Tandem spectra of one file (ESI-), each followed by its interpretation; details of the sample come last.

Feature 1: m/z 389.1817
389.1811 | 45 precursor; 228.1323 | 76; 227.1290 | 999 C12H19O4-; 184.1425 | 51; 183.1392 | 738 C11H19O2-; 165.1286 | 215 C11H17O-; 59.0138 | 52 C2H3O2-
C18H29O9-; most likely C18H30O9 as [M-H]-. No structure assigned. Confidence 0.99. CE 27.5.

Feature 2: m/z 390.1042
390.1043 | 999 precursor; 346.1140 | 62 C14H20NO9- (CO2 lost); 331.0863 | 41; 329.1069 | 45; 328.1037 | 598 C14H18NO8- (CH2O3 lost); 300.9988 | 42; 169.0141 | 81 C7H5O5-; 166.0511 | 883 C8H8NO3-; 165.0433 | 802 C8H7NO3-•; 124.0406 | 80 C6H6NO2-; 122.0614 | 792 C7H8NO-; 121.0535 | 583 C7H7NO-•; 113.0244 | 43 C5H5O3-; 111.0090 | 76 C5H3O3-; 101.0245 | 51 C4H5O3-; 94.0662 | 39 C6H8N-; 87.0089 | 128 C3H3O3-; 85.0296 | 47 C4H5O2-; 80.0506 | 59 C5H6N-; 71.0139 | 90 C3H3O2-; 61.9883 | 189; 59.0138 | 125 C2H3O2-
Level 4: C15H20NO11-. CE 27.5.

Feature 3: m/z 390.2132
61.9883 | 999; 59.0138 | 54 C2H3O2-
Composition C18H32NO8-; not identified further. Confidence 0.98. CE 27.5.

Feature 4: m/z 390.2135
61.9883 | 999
Composition C18H32NO8-; not identified further. Confidence 0.98. CE 27.5.

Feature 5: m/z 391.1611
391.1606 | 999 precursor; 373.1028 | 56; 329.1143 | 87; 317.1233 | 78; 285.1245 | 109; 267.1137 | 137; 259.1170 | 32; 252.0896 | 36; 242.1126 | 41; 241.1082 | 547 C12H17O5-; 197.1181 | 126 C11H17O3-; 168.0749 | 40; 167.0715 | 786 C9H11O3-; 160.0405 | 41; 123.0817 | 209 C8H11O-; 89.0245 | 241 C3H5O3-; 85.0296 | 34 C4H5O2-; 73.0295 | 491 C3H5O2-; 71.0138 | 229 C3H3O2-; 59.0138 | 479 C2H3O2-
C17H27O10-; most likely C17H28O10 as [M-H]-. No structure assigned. Confidence 0.97. CE 27.5.

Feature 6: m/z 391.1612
391.1611 | 999 precursor; 317.1244 | 113 C14H21O8- (C3H6O2 lost); 242.1117 | 63; 241.1081 | 675 C12H17O5-; 197.1187 | 95 C11H17O3-; 168.0752 | 50; 167.0715 | 891 C9H11O3-; 123.0818 | 196 C8H11O-; 89.0246 | 175 C3H5O3-; 73.0295 | 445 C3H5O2-; 71.0139 | 176 C3H3O2-; 59.0138 | 303 C2H3O2-
Composition C17H27O10-; not identified further. Confidence 0.99. CE 27.5.

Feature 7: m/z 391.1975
281.0667 | 216; 161.0458 | 50 C6H9O5-; 137.0246 | 270 C7H5O3-; 113.0245 | 56 C5H5O3-; 109.0297 | 167 C6H5O2-; 108.0219 | 134 C6H4O2-•; 101.0245 | 80 C4H5O3-; 93.0347 | 117 C6H5O-; 85.0296 | 63 C4H5O2-; 73.0295 | 40 C3H5O2-; 71.0138 | 125 C3H3O2-; 59.0138 | 999 C2H3O2-
Composition C18H31O9-; not identified further. Confidence 0.93. CE 27.5.

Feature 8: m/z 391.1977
71.0139 | 50 C3H3O2-; 59.0138 | 999 C2H3O2-
Composition C18H31O9-; not identified further. Confidence 1.00. CE 27.5.

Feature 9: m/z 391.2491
391.2489 | 999 precursor; 347.2581 | 28; 332.2312 | 83; 331.2278 | 616 C21H31O3- (C2H4O2 lost); 59.0138 | 209 C2H3O2-
Composition C23H35O5-; not identified further. Confidence 1.00. CE 27.5.

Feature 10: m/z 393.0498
393.0493 | 999 precursor; 313.0944 | 38; 261.0073 | 97 C9H9O7S-; 242.9964 | 29 C9H7O6S-; 215.0021 | 165 C8H7O5S-; 199.0072 | 295 C8H7O4S-; 181.0509 | 223 C9H9O4-; 163.0403 | 295 C9H7O3-; 135.0454 | 123 C8H7O2-; 119.0505 | 645 C8H7O-; 89.0245 | 32 C3H5O3-; 79.9574 | 81; 71.0138 | 32 C3H3O2-; 69.8988 | 33; 59.0138 | 53 C2H3O2-
C14H17O11S-; most likely C14H18O11S as [M-H]-. No structure assigned. Confidence 0.97. CE 27.5.

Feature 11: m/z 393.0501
393.0494 | 999 precursor; 313.0924 | 54 C14H17O8- (SO3 lost); 261.0073 | 121 C9H9O7S-; 242.9962 | 42 C9H7O6S-; 215.0021 | 179 C8H7O5S-; 199.0071 | 331 C8H7O4S-; 181.0508 | 202 C9H9O4-; 169.0145 | 31 C7H5O5-; 163.0402 | 327 C9H7O3-; 135.0453 | 143 C8H7O2-; 120.0539 | 32; 119.0504 | 738 C8H7O-; 89.0246 | 43 C3H5O3-; 79.9575 | 78; 75.0088 | 36 C2H3O3-; 71.0139 | 50 C3H3O2-; 61.9883 | 129; 59.0138 | 107 C2H3O2-
Composition C14H17O11S-; not identified further. Confidence 0.97. CE 27.5.

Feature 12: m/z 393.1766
393.1765 | 760 precursor; 261.1339 | 103 C12H21O6-; 244.1268 | 60; 243.1236 | 999 C12H19O5-; 199.1341 | 256 C11H19O3-; 181.1236 | 54 C11H17O2-; 169.0873 | 98 C9H13O3-; 169.0144 | 113 C7H5O5-; 125.0974 | 142 C8H13O-; 125.0247 | 82 C6H5O3-; 101.0244 | 67 C4H5O3-; 89.0245 | 208 C3H5O3-; 73.0295 | 967 C3H5O2-; 71.0138 | 247 C3H3O2-; 59.0138 | 383 C2H3O2-
Best ion formula, uncertain: C17H29O10-. Confidence 0.88. CE 27.5.

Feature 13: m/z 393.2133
101.0245 | 43 C4H5O3-; 89.0245 | 122 C3H5O3-; 71.0138 | 77 C3H3O2-; 59.0138 | 999 C2H3O2-
Composition C18H33O9-; not identified further. Confidence 0.98. CE 27.5.
Candidates, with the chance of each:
  0.09 CC(CCCCCCCC(O)CC(=O)O)OC1OC(CO)C(O)C(O)C1O as [M-H]- (in silico)
  0.04 p-Menthane-7,8-diol 8-glucoside, CC(C)(OC1OC(CO)C(O)C(O)C1O)C1CCC(CO)CC1 as [M+CH3COO]-
  0.87 other

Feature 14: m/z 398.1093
398.1093 | 999 precursor; 249.0616 | 263 C9H13O8-; 218.0460 | 65 C11H8NO4-; 200.0356 | 66 C11H6NO3-; 174.0562 | 281 C10H8NO2-; 172.0408 | 60 C10H6NO2-; 156.0458 | 108 C10H6NO-; 148.0407 | 270 C8H6NO2-; 146.0615 | 81 C9H8NO-; 146.0250 | 144; 144.0458 | 134 C9H6NO-; 130.0664 | 111 C9H8N-; 113.0247 | 76 C5H5O3-; 101.0246 | 90 C4H5O3-; 96.9698 | 51; 92.0507 | 155 C6H6N-; 89.0246 | 133 C3H5O3-; 87.0089 | 492 C3H3O3-; 85.0295 | 56 C4H5O2-; 71.0139 | 209 C3H3O2-; 61.9883 | 163; 59.0138 | 139 C2H3O2-
Composition C17H20NO10-; not identified further. Confidence 0.97. CE 27.5.

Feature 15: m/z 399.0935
399.0932 | 528 precursor; 384.0697 | 121 C16H16O11-•; 237.0405 | 383 C11H9O6-; 222.0166 | 362 C10H6O6-•; 221.0092 | 852; 206.9932 | 256; 205.9858 | 999; 177.9908 | 98; 61.9883 | 133
Composition C17H19O11-; not identified further. Confidence 1.00. CE 27.5.

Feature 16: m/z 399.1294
399.1296 | 759 precursor; 282.0916 | 63; 281.0876 | 999 C10H17O9-; 263.0770 | 504 C10H15O8-; 249.0612 | 100 C9H13O8-; 205.0717 | 193 C8H13O6-; 135.0454 | 700 C8H7O2-; 129.0194 | 57 C5H5O4-; 117.0349 | 131 C8H5O-; 113.0246 | 587 C5H5O3-; 111.0092 | 71 C5H3O3-; 95.0139 | 85 C5H3O2-; 91.0554 | 744 C7H7-; 87.0088 | 122 C3H3O3-; 85.0296 | 427 C4H5O2-; 83.0140 | 42 C4H3O2-; 71.0138 | 334 C3H3O2-; 69.0344 | 43 C4H5O-; 68.9983 | 66 C3HO2-; 67.0188 | 47 C4H3O-; 59.0138 | 179 C2H3O2-; 57.0344 | 68 C3H5O-
Composition C18H23O10-; not identified further. Confidence 0.97. CE 27.5.

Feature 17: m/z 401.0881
401.0850 | 179 precursor; 370.0648 | 105; 369.0617 | 999 C19H13O8- (CH4O lost); 341.0663 | 80 C18H13O7- (C2H4O2 lost); 332.0176 | 274 C15H8O9-•; 313.0713 | 275 C17H13O6- (C3H4O3 lost); 312.0644 | 131 C17H12O6-•; 307.0615 | 77 C18H11O5- (C2H6O4 lost); 304.0218 | 54; 299.9913 | 315; 286.0115 | 86; 271.9962 | 212; 246.0167 | 54; 244.0013 | 174; 216.0065 | 181; 200.0115 | 71; 188.0118 | 54; 172.0168 | 58; 160.0166 | 43; 59.0138 | 44 C2H3O2-
C20H17O9-; most likely C20H18O9 as [M-H]-. No structure assigned. Confidence 0.99. CE 27.5.

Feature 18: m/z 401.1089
341.1093 | 77; 239.0561 | 146 C11H11O6-; 221.1185 | 100 C13H17O3-; 180.0385 | 51; 179.0351 | 999 C9H7O4-; 165.0918 | 53 C10H13O2-; 161.0456 | 57 C6H9O5-; 137.0246 | 100 C7H5O3-; 135.0454 | 51 C8H7O2-; 125.0246 | 415 C6H5O3-; 121.0298 | 106 C7H5O2-; 119.0351 | 86 C4H7O4-; 113.0247 | 99 C5H5O3-; 107.0504 | 135 C7H7O-; 101.0245 | 138 C4H5O3-; 93.0347 | 50 C6H5O-; 89.0245 | 246 C3H5O3-; 85.0296 | 82 C4H5O2-; 71.0139 | 262 C3H3O2-; 61.9885 | 44; 59.0138 | 859 C2H3O2-; 57.0345 | 52 C3H5O-
Composition C17H21O11-; not identified further. Confidence 0.99. CE 27.5.

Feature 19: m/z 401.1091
401.1089 | 999 precursor; 267.0720 | 425; 249.0615 | 236 C9H13O8-; 151.0403 | 162 C8H7O3-; 133.0298 | 57; 123.0453 | 41 C7H7O2-; 117.0194 | 28 C4H5O4-; 115.0040 | 27 C4H3O4-; 113.0247 | 243 C5H5O3-; 107.0504 | 98; 106.0425 | 30; 99.0089 | 90 C4H3O3-; 95.0140 | 60 C5H3O2-; 89.0245 | 80 C3H5O3-; 87.0089 | 73 C3H3O3-; 85.0296 | 211 C4H5O2-; 75.0088 | 162 C2H3O3-; 72.9931 | 43 C2HO3-; 71.0139 | 182 C3H3O2-; 61.9883 | 76; 59.0138 | 182 C2H3O2-; 57.0345 | 31 C3H5O-
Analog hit: 6-(3-benzoyloxy-2-hydroxypropoxy)-3,4,5-trihydroxyoxane-2-carboxylic acid | O=C(OCC(O)COC1OC(C(=O)O)C(O)C(O)C1O)c1ccccc1 | [M-H]- | delta +30.0106 | +CH2O. (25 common, 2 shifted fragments) So [M-H]- of C17H22O11. The link is tentative. CE 27.5.

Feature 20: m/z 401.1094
401.1089 | 999 precursor; 383.0966 | 66; 355.1037 | 209 C16H19O9- (CH2O2 lost); 341.1094 | 173; 295.0824 | 612 C14H15O7-; 277.0715 | 245 C14H13O6-; 265.0716 | 483 C13H13O6-; 262.0478 | 66 C13H10O6-•; 206.0587 | 68 C11H10O4-•; 205.0503 | 77 C11H9O4-; 193.0510 | 66 C10H9O4-; 191.0351 | 155 C10H7O4-; 179.0714 | 226 C10H11O3-; 179.0355 | 73 C9H7O4-; 178.0636 | 148 C10H10O3-•; 176.0480 | 74 C10H8O3-•; 164.0481 | 110 C9H8O3-•; 163.0404 | 155 C9H7O3-; 89.0245 | 111 C3H5O3-; 87.0089 | 433 C3H3O3-; 71.0139 | 119 C3H3O2-; 59.0138 | 141 C2H3O2-
Composition C17H21O11-; not identified further. Confidence 0.98. CE 27.5.

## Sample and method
Organism listed for the study: Quercus aliena var. acutiserrata
Mass spectrometer: Q Exactive
Project: Reference metabolome of Quercus aliena var. acutiserrata, several tissues, redundant spectra removed
